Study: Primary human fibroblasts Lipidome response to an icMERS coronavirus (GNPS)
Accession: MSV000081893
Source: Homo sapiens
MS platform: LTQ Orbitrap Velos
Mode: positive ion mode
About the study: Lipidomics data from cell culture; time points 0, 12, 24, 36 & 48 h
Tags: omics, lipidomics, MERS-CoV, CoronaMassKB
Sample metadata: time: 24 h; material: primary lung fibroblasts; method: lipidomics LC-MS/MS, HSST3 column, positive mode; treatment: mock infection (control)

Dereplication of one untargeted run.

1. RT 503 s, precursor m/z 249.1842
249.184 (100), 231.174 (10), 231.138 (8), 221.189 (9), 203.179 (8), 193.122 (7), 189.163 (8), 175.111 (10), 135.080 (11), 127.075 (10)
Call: Composition C16H25O2+; not identified further. (p = 1.00).
Peak formulas, by exact mass: 249.184: C16H25O2+ (precursor) | 231.174: C16H23O+ | 221.189: C15H25O+ | 203.179: C15H23+ | 193.122: C12H17O2+ | 189.163: C14H21+ | 175.111: C12H15O+ | 135.080: C9H11O+ | 127.075: C7H11O2+

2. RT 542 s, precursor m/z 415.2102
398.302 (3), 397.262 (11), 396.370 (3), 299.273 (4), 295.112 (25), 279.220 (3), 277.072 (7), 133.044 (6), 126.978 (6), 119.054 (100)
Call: Unassigned.

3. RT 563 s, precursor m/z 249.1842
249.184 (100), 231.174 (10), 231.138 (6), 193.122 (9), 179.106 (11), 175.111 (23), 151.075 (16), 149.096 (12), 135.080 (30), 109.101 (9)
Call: Composition C16H25O2+; not identified further. (p = 1.00).
Peak formulas, by exact mass: 249.184: C16H25O2+ (precursor) | 231.174: C16H23O+ | 193.122: C12H17O2+ | 179.106: C11H15O2+ | 175.111: C12H15O+ | 151.075: C9H11O2+ | 149.096: C10H13O+ | 135.080: C9H11O+ | 109.101: C8H13+

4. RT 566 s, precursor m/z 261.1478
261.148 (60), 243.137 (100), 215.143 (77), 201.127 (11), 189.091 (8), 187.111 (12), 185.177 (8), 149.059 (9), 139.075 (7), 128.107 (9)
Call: Ion C16H21O3+, likely [M+H]+ of C16H20O3; structure open. (p = 0.86).
Peak formulas, by exact mass: 261.148: C16H21O3+ (precursor) | 243.137: C16H19O2+ | 215.143: C15H19O+ | 201.127: C14H17O+ | 189.091: C12H13O2+ | 187.111: C13H15O+ | 149.059: C9H9O2+ | 139.075: C8H11O2+

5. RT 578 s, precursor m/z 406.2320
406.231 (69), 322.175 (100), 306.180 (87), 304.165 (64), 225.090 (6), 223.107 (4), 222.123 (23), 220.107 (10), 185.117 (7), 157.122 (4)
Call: Ion C21H32N3O5+, likely [M+H]+ of C21H31N3O5; structure open. (p = 0.91).
Peak formulas, by exact mass: 406.231: C21H32N3O5+ (precursor) | 322.175: C16H24N3O4+ | 306.180: C16H24N3O3+ | 304.165: C16H22N3O3+ | 223.107: C11H15N2O3+ | 222.123: C11H16N3O2+ | 220.107: C11H14N3O2+ | 185.117: C10H17O3+

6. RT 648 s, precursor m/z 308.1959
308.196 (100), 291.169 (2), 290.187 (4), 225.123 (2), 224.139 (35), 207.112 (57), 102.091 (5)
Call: Composition C16H26N3O3+; not identified further. (p = 1.00).
Peak formulas, by exact mass: 308.196: C16H26N3O3+ (precursor) | 291.169: C16H23N2O3+ | 290.187: C16H24N3O2+ | 224.139: C11H18N3O2+ | 207.112: C11H15N2O2+ | 102.091: C5H12NO+

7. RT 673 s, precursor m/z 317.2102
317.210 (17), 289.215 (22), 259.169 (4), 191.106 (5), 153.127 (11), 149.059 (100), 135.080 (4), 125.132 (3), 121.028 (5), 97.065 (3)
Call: Composition C20H29O3+; not identified further. (p = 0.99).
Peak formulas, by exact mass: 317.210: C20H29O3+ (precursor) | 289.215: C19H29O2+ | 191.106: C12H15O2+ | 153.127: C10H17O+ | 149.059: C9H9O2+ | 121.028: C7H5O2+

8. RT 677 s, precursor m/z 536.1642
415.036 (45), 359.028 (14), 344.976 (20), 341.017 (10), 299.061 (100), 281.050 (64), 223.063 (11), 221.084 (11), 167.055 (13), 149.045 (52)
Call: Not annotated.

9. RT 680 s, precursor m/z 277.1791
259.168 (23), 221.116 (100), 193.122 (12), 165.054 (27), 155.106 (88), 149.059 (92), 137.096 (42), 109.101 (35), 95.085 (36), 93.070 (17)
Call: Composition C17H25O3+; not identified further. (p = 0.97).
Peak formulas, by exact mass: 259.168: C17H23O2+ | 221.116: C13H17O3+ | 193.122: C12H17O2+ | 165.054: C9H9O3+ | 155.106: C9H15O2+ | 149.059: C9H9O2+ | 137.096: C9H13O+ | 109.101: C8H13+ | 95.085: C7H11+ | 93.070: C7H9+

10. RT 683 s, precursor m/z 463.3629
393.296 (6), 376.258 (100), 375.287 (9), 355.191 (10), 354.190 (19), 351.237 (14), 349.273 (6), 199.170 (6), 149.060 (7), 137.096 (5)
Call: Ion C26H47N4O3+; neutral C26H46N4O3, RDBE 6; structure open.
Peak formulas, by exact mass: 376.258: C21H34N3O3+ | 375.287: C24H39O3+ | 351.237: C18H31N4O3+ | 349.273: C22H37O3+ | 199.170: C12H23O2+ | 149.060: C9H9O2+ | 137.096: C9H13O+

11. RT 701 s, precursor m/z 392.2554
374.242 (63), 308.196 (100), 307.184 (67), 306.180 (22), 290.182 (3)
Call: Ion C21H34N3O4+, likely [M+H]+ of C21H33N3O4; structure open. (p = 0.94).
Possible structures for C21H33N3O4 [M+H]+ (probability): CC(C)(C)C(=O)Nc1cc(NC(=O)C(C)(C)C)c(O)c(NC(=O)C(C)(C)C)c1 (in silico) (0.04) | CC(C)CC(=O)Nc1cc(NC(=O)CC(C)C)c(O)c(NC(=O)CC(C)C)c1 (in silico) (0.04) | CCCCC(=O)Nc1cc(NC(=O)CCCC)c(O)c(NC(=O)CCCC)c1 (in silico) (0.03) | something else (0.89)
Peak formulas, by exact mass: 374.242: C21H32N3O3+ | 308.196: C16H26N3O3+ | 306.180: C16H24N3O3+

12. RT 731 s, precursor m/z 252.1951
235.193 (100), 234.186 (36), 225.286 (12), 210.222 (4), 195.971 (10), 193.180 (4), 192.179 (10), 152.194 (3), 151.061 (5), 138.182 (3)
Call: Composition C15H26NO2+; not identified further. (p = 0.94).
Peak formulas, by exact mass: 235.193: C15H25NO+• | 234.186: C15H24NO+

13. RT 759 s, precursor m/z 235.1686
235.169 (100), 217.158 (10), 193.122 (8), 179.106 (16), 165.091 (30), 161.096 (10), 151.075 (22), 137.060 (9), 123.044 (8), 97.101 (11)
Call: Composition C15H23O2+; not identified further. (p = 1.00).
Peak formulas, by exact mass: 235.169: C15H23O2+ (precursor) | 217.158: C15H21O+ | 193.122: C12H17O2+ | 179.106: C11H15O2+ | 165.091: C10H13O2+ | 161.096: C11H13O+ | 151.075: C9H11O2+ | 137.060: C8H9O2+ | 123.044: C7H7O2+ | 97.101: C7H13+

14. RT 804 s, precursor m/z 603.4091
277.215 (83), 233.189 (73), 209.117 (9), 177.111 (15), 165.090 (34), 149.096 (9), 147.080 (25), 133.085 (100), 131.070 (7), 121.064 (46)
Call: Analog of Nonoxynol-9 (CCCCCCCCCc1ccc(OCCOCCOCCOCCOCCOCCOCCOCCOCCO)cc1); mass difference -14.0157, -CH2. Formula C32H58O10, [M+H]+. Likely change: one CH2 fewer (demethylated form or lower homolog). Treat the relationship as a lead only.
Peak formulas, by exact mass: 277.215: C18H29O2+ | 233.189: C16H25O+ | 209.117: C12H17O3+ | 177.111: C8H17O4+ | 165.090: C10H13O2+ | 147.080: C10H11O+ | 133.085: C6H13O3+ | 121.064: C8H9O+

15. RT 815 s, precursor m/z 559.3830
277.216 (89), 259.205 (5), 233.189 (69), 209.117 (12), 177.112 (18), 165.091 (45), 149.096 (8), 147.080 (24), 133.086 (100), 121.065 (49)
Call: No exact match. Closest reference: Nonoxynol-9, CCCCCCCCCc1ccc(OCCOCCOCCOCCOCCOCCOCCOCCOCCO)cc1 ([M+H]+ 617.4259), shifted by -58.0419 (-C3H6O). Likely C30H54O9, observed as [M+H]+. The scaffold is a hypothesis.
Peak formulas, by exact mass: 277.216: C18H29O2+ | 233.189: C16H25O+ | 209.117: C12H17O3+ | 177.112: C8H17O4+ | 165.091: C10H13O2+ | 147.080: C10H11O+ | 133.086: C6H13O3+ | 121.065: C8H9O+

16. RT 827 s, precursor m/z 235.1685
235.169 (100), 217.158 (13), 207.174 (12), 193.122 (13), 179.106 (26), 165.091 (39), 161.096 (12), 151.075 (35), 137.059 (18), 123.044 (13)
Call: Composition C15H23O2+; not identified further. (p = 1.00).
Peak formulas, by exact mass: 235.169: C15H23O2+ (precursor) | 217.158: C15H21O+ | 207.174: C14H23O+ | 193.122: C12H17O2+ | 179.106: C11H15O2+ | 165.091: C10H13O2+ | 161.096: C11H13O+ | 151.075: C9H11O2+ | 137.059: C8H9O2+ | 123.044: C7H7O2+

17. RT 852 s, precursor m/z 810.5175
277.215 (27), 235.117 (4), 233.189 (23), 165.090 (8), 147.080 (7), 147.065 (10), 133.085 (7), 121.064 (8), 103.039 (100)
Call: Ion C40H76NO15+, likely [M+NH4]+ of C40H72O15; structure open. (p = 0.98).
Possible structures for C40H72O15 [M+NH4]+ (probability): CCCCCCCCc1ccc(OCCOCCOCCOCCOCCOCCOCCOCCOCCOCCOCCOCCOCC(=O)O)cc1 (0.25) | CC(C)(C)CC(C)(C)c1ccc(OCCOCCOCCOCCOCCOCCOCCOCCOCCOCCOCCOCCOCC(=O)O)cc1 (in silico) (0.13) | something else (0.62)
Peak formulas, by exact mass: 277.215: C18H29O2+ | 233.189: C16H25O+ | 165.090: C10H13O2+ | 147.080: C10H11O+ | 147.065: C6H11O4+ | 133.085: C6H13O3+ | 121.064: C8H9O+ | 103.039: C4H7O3+

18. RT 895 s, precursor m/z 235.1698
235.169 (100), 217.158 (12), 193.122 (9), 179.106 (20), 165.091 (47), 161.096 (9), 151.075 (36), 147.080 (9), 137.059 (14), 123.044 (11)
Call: Ion C15H23O2+, likely [M+H]+ of C15H22O2; structure open. (p = 0.94).
Peak formulas, by exact mass: 235.169: C15H23O2+ (precursor) | 217.158: C15H21O+ | 193.122: C12H17O2+ | 179.106: C11H15O2+ | 165.091: C10H13O2+ | 161.096: C11H13O+ | 151.075: C9H11O2+ | 147.080: C10H11O+ | 137.059: C8H9O2+ | 123.044: C7H7O2+

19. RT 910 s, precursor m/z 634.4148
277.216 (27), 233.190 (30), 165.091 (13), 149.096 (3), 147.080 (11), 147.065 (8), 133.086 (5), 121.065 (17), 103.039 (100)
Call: Ion C32H60NO11+, likely [M+NH4]+ of C32H56O11; structure open. (p = 0.92).
Possible structures for C32H56O11 [M+NH4]+ (probability): CC(C)(C)CC(C)(C)c1ccc(OCCOCCOCCOCCOCCOCCOCCOCCOCC(=O)O)cc1 (in silico) (0.16) | CCCCCCCCc1ccc(OCCOCCOCCOCCOCCOCCOCCOCCOCC(=O)O)cc1 (0.07) | CCCCCCCCc1ccccc1OCCOCCOCCOCCOCCOCCOCCOCCOCC(=O)O (0.04) | something else (0.73)
Peak formulas, by exact mass: 277.216: C18H29O2+ | 233.190: C16H25O+ | 165.091: C10H13O2+ | 147.080: C10H11O+ | 147.065: C6H11O4+ | 133.086: C6H13O3+ | 121.065: C8H9O+ | 103.039: C4H7O3+

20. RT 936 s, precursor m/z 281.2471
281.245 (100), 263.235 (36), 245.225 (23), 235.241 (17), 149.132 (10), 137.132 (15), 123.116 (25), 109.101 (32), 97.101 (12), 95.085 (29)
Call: Composition C18H33O2+; not identified further. (p = 1.00).
Peak formulas, by exact mass: 281.245: C18H33O2+ (precursor) | 263.235: C18H31O+ | 245.225: C18H29+ | 235.241: C17H31+ | 149.132: C11H17+ | 137.132: C10H17+ | 123.116: C9H15+ | 109.101: C8H13+ | 97.101: C7H13+ | 95.085: C7H11+

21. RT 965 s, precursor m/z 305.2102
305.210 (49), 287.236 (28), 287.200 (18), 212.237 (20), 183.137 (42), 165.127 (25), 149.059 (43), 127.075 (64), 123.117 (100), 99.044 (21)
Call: Composition C19H29O3+; not identified further. (p = 0.98).
Peak formulas, by exact mass: 305.210: C19H29O3+ (precursor) | 287.200: C19H27O2+ | 183.137: C11H19O2+ | 165.127: C11H17O+ | 149.059: C9H9O2+ | 127.075: C7H11O2+ | 123.117: C9H15+ | 99.044: C5H7O2+

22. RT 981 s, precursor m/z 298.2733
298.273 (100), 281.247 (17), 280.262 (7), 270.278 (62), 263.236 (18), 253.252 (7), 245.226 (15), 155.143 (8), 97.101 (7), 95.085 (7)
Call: Composition C18H36NO2+; not identified further. (p = 0.99).
Peak formulas, by exact mass: 298.273: C18H36NO2+ (precursor) | 281.247: C18H33O2+ | 280.262: C18H34NO+ | 270.278: C17H36NO+ | 263.236: C18H31O+ | 253.252: C17H33O+ | 245.226: C18H29+ | 155.143: C10H19O+ | 97.101: C7H13+ | 95.085: C7H11+

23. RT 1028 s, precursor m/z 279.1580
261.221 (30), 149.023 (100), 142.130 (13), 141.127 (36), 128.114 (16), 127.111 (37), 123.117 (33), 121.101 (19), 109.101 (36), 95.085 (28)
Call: Ion C16H23O4+, likely [M+H]+ of C16H22O4; structure open. Likely class: Benzene and substituted derivatives. (p = 1.00).
Possible structures for C16H22O4 [M+H]+ (probability): Dibutyl phthalate, CCCCOC(=O)c1ccccc1C(=O)OCCCC (0.17) | MEHP, CCCCC(CC)COC(=O)c1ccccc1C(=O)O (0.08) | Diisobutyl phthalate, CC(C)COC(=O)c1ccccc1C(=O)OCC(C)C (0.07) | Octyl hydrogen phthalate, CCCCCCCCOC(=O)c1ccccc1C(=O)O (0.06) | something else (0.62)
Peak formulas, by exact mass: 149.023: C8H5O3+ | 141.127: C9H17O+ | 127.111: C8H15O+ | 123.117: C9H15+ | 121.101: C9H13+ | 109.101: C8H13+ | 95.085: C7H11+

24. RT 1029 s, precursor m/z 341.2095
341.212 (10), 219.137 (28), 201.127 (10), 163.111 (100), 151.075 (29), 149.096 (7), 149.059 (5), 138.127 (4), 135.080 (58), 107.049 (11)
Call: Composition C22H29O3+; not identified further. (p = 1.00).
Peak formulas, by exact mass: 341.212: C22H29O3+ (precursor) | 219.137: C14H19O2+ | 201.127: C14H17O+ | 163.111: C11H15O+ | 151.075: C9H11O2+ | 149.096: C10H13O+ | 149.059: C9H9O2+ | 135.080: C9H11O+ | 107.049: C7H7O+

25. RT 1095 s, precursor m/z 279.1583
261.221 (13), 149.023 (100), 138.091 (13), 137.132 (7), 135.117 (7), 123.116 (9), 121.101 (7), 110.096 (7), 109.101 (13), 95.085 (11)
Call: Ion C16H23O4+, likely [M+H]+ of C16H22O4; structure open. Likely class: Benzene and substituted derivatives. (p = 1.00).
Possible structures for C16H22O4 [M+H]+ (probability): Dibutyl phthalate, CCCCOC(=O)c1ccccc1C(=O)OCCCC (0.27) | MEHP, CCCCC(CC)COC(=O)c1ccccc1C(=O)O (0.07) | Diisobutyl phthalate, CC(C)COC(=O)c1ccccc1C(=O)OCC(C)C (0.06) | Octyl hydrogen phthalate, CCCCCCCCOC(=O)c1ccccc1C(=O)O (0.05) | something else (0.55)
Peak formulas, by exact mass: 149.023: C8H5O3+ | 137.132: C10H17+ | 135.117: C10H15+ | 123.116: C9H15+ | 121.101: C9H13+ | 109.101: C8H13+ | 95.085: C7H11+

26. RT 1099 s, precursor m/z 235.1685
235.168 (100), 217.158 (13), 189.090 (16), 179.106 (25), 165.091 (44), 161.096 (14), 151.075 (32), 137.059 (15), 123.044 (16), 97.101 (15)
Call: Ion C15H23O2+, likely [M+H]+ of C15H22O2; structure open. (p = 0.93).
Peak formulas, by exact mass: 235.168: C15H23O2+ (precursor) | 217.158: C15H21O+ | 179.106: C11H15O2+ | 165.091: C10H13O2+ | 161.096: C11H13O+ | 151.075: C9H11O2+ | 137.059: C8H9O2+ | 123.044: C7H7O2+ | 97.101: C7H13+

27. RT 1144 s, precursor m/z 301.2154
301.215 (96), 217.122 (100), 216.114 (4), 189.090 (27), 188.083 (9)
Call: Composition C20H29O2+; not identified further. (p = 1.00).
Peak formulas, by exact mass: 301.215: C20H29O2+ (precursor) | 217.122: C14H17O2+ | 189.090: C12H13O2+

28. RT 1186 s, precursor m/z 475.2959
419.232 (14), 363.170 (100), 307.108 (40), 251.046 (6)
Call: Ion C28H44O4P+, likely [M+H]+ of C28H43O4P; structure open. (p = 0.97).
Possible structures for C28H43O4P [M+H]+ (probability): bis(2,4-ditert-butylphenyl) hydrogen phosphate, CC(C)(C)c1ccc(OP(=O)(O)Oc2ccc(C(C)(C)C)cc2C(C)(C)C)c(C(C)(C)C)c1 (0.55) | something else (0.45)
Peak formulas, by exact mass: 419.232: C24H36O4P+ | 363.170: C20H28O4P+ | 307.108: C16H20O4P+ | 251.046: C12H12O4P+

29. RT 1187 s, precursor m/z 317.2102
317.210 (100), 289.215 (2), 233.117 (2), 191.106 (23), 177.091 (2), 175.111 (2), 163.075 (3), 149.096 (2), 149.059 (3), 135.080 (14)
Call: Composition C20H29O3+; not identified further. (p = 0.99).
Peak formulas, by exact mass: 317.210: C20H29O3+ (precursor) | 289.215: C19H29O2+ | 233.117: C14H17O3+ | 191.106: C12H15O2+ | 177.091: C11H13O2+ | 175.111: C12H15O+ | 163.075: C10H11O2+ | 149.096: C10H13O+ | 149.059: C9H9O2+ | 135.080: C9H11O+

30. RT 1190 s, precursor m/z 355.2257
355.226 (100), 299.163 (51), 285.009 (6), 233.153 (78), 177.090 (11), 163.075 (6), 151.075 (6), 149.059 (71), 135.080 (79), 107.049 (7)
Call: Ion C23H31O3+, likely [M+H]+ of C23H30O3; structure open. (p = 0.98).
Peak formulas, by exact mass: 355.226: C23H31O3+ (precursor) | 299.163: C19H23O3+ | 233.153: C15H21O2+ | 177.090: C11H13O2+ | 163.075: C10H11O2+ | 151.075: C9H11O2+ | 149.059: C9H9O2+ | 135.080: C9H11O+ | 107.049: C7H7O+

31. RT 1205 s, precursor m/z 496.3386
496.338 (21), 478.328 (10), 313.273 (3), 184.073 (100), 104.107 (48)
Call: [M+H]+ of LPC 16:0, C24H50NO7P (rule-based lipid annotation).
Peak formulas, by exact mass: 496.338: C24H51NO7P+ (precursor) | 478.328: C24H49NO6P+ | 184.073: C5H15NO4P+ | 104.107: C5H14NO+

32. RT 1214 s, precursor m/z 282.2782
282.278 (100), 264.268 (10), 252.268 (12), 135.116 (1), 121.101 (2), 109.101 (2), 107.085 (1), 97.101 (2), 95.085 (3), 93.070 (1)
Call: [M+H-H2O]+ of SPB 18:1;O2, C18H37NO2; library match, given at the level the spectrum supports.
Peak formulas, by exact mass: 282.278: C18H36NO+ (precursor) | 264.268: C18H34N+ | 252.268: C17H34N+ | 135.116: C10H15+ | 121.101: C9H13+ | 109.101: C8H13+ | 107.085: C8H11+ | 97.101: C7H13+ | 95.085: C7H11+ | 93.070: C7H9+

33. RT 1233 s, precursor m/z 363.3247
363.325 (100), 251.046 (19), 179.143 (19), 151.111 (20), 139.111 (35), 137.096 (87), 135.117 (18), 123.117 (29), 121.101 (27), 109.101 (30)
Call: Best ion formula, uncertain: C24H43O2+. (p = 0.81).
Peak formulas, by exact mass: 363.325: C24H43O2+ (precursor) | 179.143: C12H19O+ | 151.111: C10H15O+ | 139.111: C9H15O+ | 137.096: C9H13O+ | 135.117: C10H15+ | 123.117: C9H15+ | 121.101: C9H13+ | 109.101: C8H13+

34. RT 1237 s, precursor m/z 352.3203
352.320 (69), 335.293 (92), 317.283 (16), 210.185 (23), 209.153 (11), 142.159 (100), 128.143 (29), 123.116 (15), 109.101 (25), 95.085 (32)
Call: Composition C22H42NO2+; not identified further. (p = 0.95).
Peak formulas, by exact mass: 352.320: C22H42NO2+ (precursor) | 335.293: C22H39O2+ | 317.283: C22H37O+ | 210.185: C13H24NO+ | 209.153: C13H21O2+ | 142.159: C9H20N+ | 128.143: C8H18N+ | 123.116: C9H15+ | 109.101: C8H13+ | 95.085: C7H11+

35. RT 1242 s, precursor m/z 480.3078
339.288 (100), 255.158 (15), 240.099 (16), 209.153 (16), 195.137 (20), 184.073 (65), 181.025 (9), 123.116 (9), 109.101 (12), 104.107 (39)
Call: Composition C23H47NO7P+; not identified further. (p = 1.00).
Peak formulas, by exact mass: 339.288: C21H39O3+ | 255.158: C14H23O4+ | 240.099: C8H19NO5P+ | 209.153: C13H21O2+ | 195.137: C12H19O2+ | 184.073: C5H15NO4P+ | 181.025: C5H10O5P+ | 123.116: C9H15+ | 109.101: C8H13+ | 104.107: C5H14NO+

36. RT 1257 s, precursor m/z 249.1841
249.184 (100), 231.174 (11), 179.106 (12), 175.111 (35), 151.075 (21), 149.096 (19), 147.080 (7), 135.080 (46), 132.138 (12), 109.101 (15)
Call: Ion C16H25O2+, likely [M+H]+ of C16H24O2; structure open. (p = 0.97).
Peak formulas, by exact mass: 249.184: C16H25O2+ (precursor) | 231.174: C16H23O+ | 179.106: C11H15O2+ | 175.111: C12H15O+ | 151.075: C9H11O2+ | 149.096: C10H13O+ | 147.080: C10H11O+ | 135.080: C9H11O+ | 109.101: C8H13+

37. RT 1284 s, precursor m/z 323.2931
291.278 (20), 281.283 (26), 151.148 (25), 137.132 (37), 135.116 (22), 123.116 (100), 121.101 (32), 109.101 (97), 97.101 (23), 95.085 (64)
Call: Composition C21H39O2+; not identified further. (p = 1.00).
Peak formulas, by exact mass: 281.283: C19H37O+ | 151.148: C11H19+ | 137.132: C10H17+ | 135.116: C10H15+ | 123.116: C9H15+ | 121.101: C9H13+ | 109.101: C8H13+ | 97.101: C7H13+ | 95.085: C7H11+

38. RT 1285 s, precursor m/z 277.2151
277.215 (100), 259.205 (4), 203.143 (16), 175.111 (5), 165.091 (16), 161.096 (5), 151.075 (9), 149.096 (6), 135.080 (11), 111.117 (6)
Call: Composition C18H29O2+; not identified further. (p = 1.00).
Peak formulas, by exact mass: 277.215: C18H29O2+ (precursor) | 259.205: C18H27O+ | 203.143: C14H19O+ | 175.111: C12H15O+ | 165.091: C10H13O2+ | 161.096: C11H13O+ | 151.075: C9H11O2+ | 149.096: C10H13O+ | 135.080: C9H11O+ | 111.117: C8H15+
